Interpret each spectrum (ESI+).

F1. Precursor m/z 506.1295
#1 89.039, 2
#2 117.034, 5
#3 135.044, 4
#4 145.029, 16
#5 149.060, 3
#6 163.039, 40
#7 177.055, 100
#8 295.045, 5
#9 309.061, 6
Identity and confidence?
The ion is C23H24NO12+. Class: Carboxylic acids and derivatives.
Peak assignments: 117.034 = C8H5O+; 145.029 = C9H5O2+; 163.039 = C9H7O3+; 177.055 = C10H9O3+; 295.045 = C13H11O8+; 309.061 = C14H13O8+

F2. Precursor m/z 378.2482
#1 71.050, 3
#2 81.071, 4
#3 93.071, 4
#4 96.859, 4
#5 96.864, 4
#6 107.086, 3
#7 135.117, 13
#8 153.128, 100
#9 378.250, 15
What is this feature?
Likely formula C18H32O7 ([M+NH4]+, ion C18H36NO7+).
Peak assignments: 81.071 = C6H9+; 135.117 = C10H15+; 153.128 = C10H17O+; 378.250 = C18H36NO7+ precursor

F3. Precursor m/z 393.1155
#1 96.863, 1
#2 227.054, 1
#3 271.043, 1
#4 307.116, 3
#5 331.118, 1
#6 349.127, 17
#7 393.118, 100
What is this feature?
Likely formula C17H22O9 ([M+Na]+, ion C17H22NaO9+). Class: Organooxygen compounds.
Peak assignments: 227.054 = C8H12NaO6+; 307.116 = C14H20NaO6+ loss of C3H2O3; 349.127 = C16H22NaO7+ loss of CO2; 393.118 = C17H22NaO9+ precursor

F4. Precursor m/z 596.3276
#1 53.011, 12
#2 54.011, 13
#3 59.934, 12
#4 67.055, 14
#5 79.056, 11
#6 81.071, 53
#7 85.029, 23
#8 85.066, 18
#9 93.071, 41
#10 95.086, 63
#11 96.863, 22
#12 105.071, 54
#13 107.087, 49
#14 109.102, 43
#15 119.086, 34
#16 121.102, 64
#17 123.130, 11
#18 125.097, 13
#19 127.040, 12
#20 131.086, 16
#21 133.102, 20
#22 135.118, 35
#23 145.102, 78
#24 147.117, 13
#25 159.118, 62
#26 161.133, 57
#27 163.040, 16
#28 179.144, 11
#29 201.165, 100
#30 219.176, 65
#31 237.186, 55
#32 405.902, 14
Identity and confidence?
Likely formula C27H46O13 ([M+NH4]+, ion C27H50NO13+).
Peak assignments: 67.055 = C5H7+; 81.071 = C6H9+; 85.029 = C4H5O2+; 85.066 = C5H9O+; 93.071 = C7H9+; 95.086 = C7H11+; 105.071 = C8H9+; 107.087 = C8H11+; 109.102 = C8H13+; 119.086 = C9H11+; 121.102 = C9H13+; 125.097 = C8H13O+; 127.040 = C6H7O3+; 131.086 = C10H11+; 133.102 = C10H13+; 135.118 = C10H15+; 145.102 = C11H13+; 147.117 = C11H15+; 159.118 = C12H15+; 161.133 = C12H17+; 163.040 = C9H7O3+; 179.144 = C12H19O+; 201.165 = C15H21+; 219.176 = C15H23O+; 237.186 = C15H25O2+

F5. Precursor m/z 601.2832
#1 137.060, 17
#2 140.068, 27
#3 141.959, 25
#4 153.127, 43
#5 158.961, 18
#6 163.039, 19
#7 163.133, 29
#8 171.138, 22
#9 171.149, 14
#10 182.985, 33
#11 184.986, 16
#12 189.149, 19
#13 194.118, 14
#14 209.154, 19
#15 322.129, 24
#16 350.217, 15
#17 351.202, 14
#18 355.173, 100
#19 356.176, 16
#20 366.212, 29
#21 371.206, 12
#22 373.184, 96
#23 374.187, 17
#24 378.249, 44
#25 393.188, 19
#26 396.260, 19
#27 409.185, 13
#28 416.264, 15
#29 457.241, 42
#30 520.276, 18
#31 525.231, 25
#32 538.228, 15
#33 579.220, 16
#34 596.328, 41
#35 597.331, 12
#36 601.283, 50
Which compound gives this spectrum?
Likely formula C27H46O13 ([M+Na]+, ion C27H46NaO13+). This ion alone may not settle the call.
Peak assignments: 137.060 = C8H9O2+; 153.127 = C10H17O+; 163.039 = C9H7O3+; 163.133 = C8H19O3+; 171.138 = C10H19O2+; 189.149 = C10H21O3+; 209.154 = C13H21O2+; 351.202 = C16H31O8+; 355.173 = C16H28NaO7+; 373.184 = C16H30NaO8+; 393.188 = C19H30NaO7+; 409.185 = C19H30NaO8+; 457.241 = C21H38NaO9+; 525.231 = C24H38NaO11+ loss of C3H8O2; 601.283 = C27H46NaO13+ precursor

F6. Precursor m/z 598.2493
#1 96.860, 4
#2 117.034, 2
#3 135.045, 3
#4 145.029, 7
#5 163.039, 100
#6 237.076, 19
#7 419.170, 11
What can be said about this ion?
Likely formula C28H36O13 ([M+NH4]+, ion C28H40NO13+).
Peak assignments: 145.029 = C9H5O2+; 163.039 = C9H7O3+; 237.076 = C12H13O5+

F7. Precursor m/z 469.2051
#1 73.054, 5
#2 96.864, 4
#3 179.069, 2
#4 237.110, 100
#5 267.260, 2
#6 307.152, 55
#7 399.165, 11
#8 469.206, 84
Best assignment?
Likely formula C21H34O10 ([M+Na]+, ion C21H34NaO10+).
Peak assignments: 237.110 = C11H18NaO4+; 307.152 = C15H24NaO5+; 469.206 = C21H34NaO10+ precursor

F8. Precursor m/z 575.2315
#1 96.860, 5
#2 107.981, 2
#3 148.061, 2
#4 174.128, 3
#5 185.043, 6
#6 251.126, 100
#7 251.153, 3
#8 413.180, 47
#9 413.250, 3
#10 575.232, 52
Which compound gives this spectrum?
Likely formula C24H40O14 ([M+Na]+, ion C24H40NaO14+). Class: Fatty Acyls.
Peak assignments: 185.043 = C6H10NaO5+; 251.126 = C12H20NaO4+; 413.180 = C18H30NaO9+; 575.232 = C24H40NaO14+ precursor

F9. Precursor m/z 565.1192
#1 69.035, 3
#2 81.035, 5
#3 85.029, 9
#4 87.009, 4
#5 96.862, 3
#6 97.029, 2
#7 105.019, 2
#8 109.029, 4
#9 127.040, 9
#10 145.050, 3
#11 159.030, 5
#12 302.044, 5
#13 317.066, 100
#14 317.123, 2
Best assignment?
[M+H]+ of C25H24O15: Isorhamnetin 3-(6''-malonylglucoside), COc1cc(-c2oc3cc(O)cc(O)c3c(=O)c2OC2OC(COC(=O)CC(=O)O)C(O)C(O)C2O)ccc1O, or an isomer much like it. Class: Flavonoids.
Peak assignments: 81.035 = C5H5O+; 85.029 = C4H5O2+; 127.040 = C6H7O3+; 159.030 = C6H7O5+; 317.066 = C16H13O7+
Possible structures for C25H24O15 [M+H]+ (probability): Isorhamnetin 3-(6''-malonylglucoside), COc1cc(-c2oc3cc(O)cc(O)c3c(=O)c2OC2OC(COC(=O)CC(=O)O)C(O)C(O)C2O)ccc1O (0.48); none of these (0.52)

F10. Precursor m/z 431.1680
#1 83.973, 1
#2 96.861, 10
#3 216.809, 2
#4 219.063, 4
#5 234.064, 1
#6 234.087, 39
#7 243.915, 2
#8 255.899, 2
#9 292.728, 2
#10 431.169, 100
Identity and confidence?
The ion is C21H28NaO8+. This ion alone may not settle the call.
Peak assignments: 234.087 = C11H15NaO4+•; 431.169 = C21H28NaO8+ precursor

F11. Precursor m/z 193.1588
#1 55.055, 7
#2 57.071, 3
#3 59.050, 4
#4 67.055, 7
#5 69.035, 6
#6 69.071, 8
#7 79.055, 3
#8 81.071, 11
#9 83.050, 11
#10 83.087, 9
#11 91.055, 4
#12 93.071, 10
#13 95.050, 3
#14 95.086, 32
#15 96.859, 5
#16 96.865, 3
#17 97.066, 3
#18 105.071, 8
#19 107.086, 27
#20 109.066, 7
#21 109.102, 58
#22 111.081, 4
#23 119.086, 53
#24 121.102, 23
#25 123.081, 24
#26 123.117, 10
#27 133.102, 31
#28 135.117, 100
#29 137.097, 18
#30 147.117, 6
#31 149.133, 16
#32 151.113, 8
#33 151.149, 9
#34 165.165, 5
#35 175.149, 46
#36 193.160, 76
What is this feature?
The ion is C13H21O+.
Peak assignments: 55.055 = C4H7+; 67.055 = C5H7+; 69.035 = C4H5O+; 69.071 = C5H9+; 81.071 = C6H9+; 83.050 = C5H7O+; 83.087 = C6H11+; 91.055 = C7H7+; 93.071 = C7H9+; 95.086 = C7H11+ loss of C6H10O; 105.071 = C8H9+ loss of C5H12O; 107.086 = C8H11+ loss of C5H10O; 109.066 = C7H9O+ loss of C6H12; 109.102 = C8H13+ loss of C5H8O; 111.081 = C7H11O+ loss of C6H10; 119.086 = C9H11+ loss of C4H10O; 121.102 = C9H13+ loss of C4H8O; 123.081 = C8H11O+ loss of C5H10; 123.117 = C9H15+ loss of C4H6O; 133.102 = C10H13+ loss of C3H8O; 135.117 = C10H15+ loss of C3H6O; 137.097 = C9H13O+ loss of C4H8; 147.117 = C11H15+ loss of C2H6O; 149.133 = C11H17+ loss of C2H4O; 151.113 = C10H15O+ loss of C3H6; 151.149 = C11H19+ loss of C2H2O; 165.165 = C12H21+ loss of CO; 175.149 = C13H19+ loss of H2O; 193.160 = C13H21O+ precursor

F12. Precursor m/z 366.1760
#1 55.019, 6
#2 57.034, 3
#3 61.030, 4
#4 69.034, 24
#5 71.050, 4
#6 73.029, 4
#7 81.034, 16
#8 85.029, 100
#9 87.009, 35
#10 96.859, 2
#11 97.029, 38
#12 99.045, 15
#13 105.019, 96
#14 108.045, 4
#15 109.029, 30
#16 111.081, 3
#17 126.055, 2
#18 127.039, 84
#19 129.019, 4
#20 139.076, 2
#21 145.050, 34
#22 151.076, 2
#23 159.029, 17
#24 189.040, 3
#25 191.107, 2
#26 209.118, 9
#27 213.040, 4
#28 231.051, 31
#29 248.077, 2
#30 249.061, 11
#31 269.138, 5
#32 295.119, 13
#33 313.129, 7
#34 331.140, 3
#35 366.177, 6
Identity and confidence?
Likely formula C15H24O9 ([M+NH4]+, ion C15H28NO9+).
Peak assignments: 55.019 = C3H3O+; 61.030 = C2H5O2+; 69.034 = C4H5O+; 71.050 = C4H7O+; 73.029 = C3H5O2+; 81.034 = C5H5O+; 85.029 = C4H5O2+; 87.009 = C3H3O3+; 97.029 = C5H5O2+; 99.045 = C5H7O2+; 105.019 = C3H5O4+; 109.029 = C6H5O2+; 127.039 = C6H7O3+; 129.019 = C5H5O4+; 145.050 = C6H9O4+; 159.029 = C6H7O5+; 209.118 = C12H17O3+; 249.061 = C9H13O8+; 295.119 = C15H19O6+ loss of H9NO3; 313.129 = C15H21O7+ loss of 2 H2O + NH3; 366.177 = C15H28NO9+ precursor
Possible structures for C15H24O9 [M+NH4]+ (probability): CCC=CCCOC1OC(COC(=O)CC(=O)O)C(O)C(O)C1O (0.43); none of these (0.57)
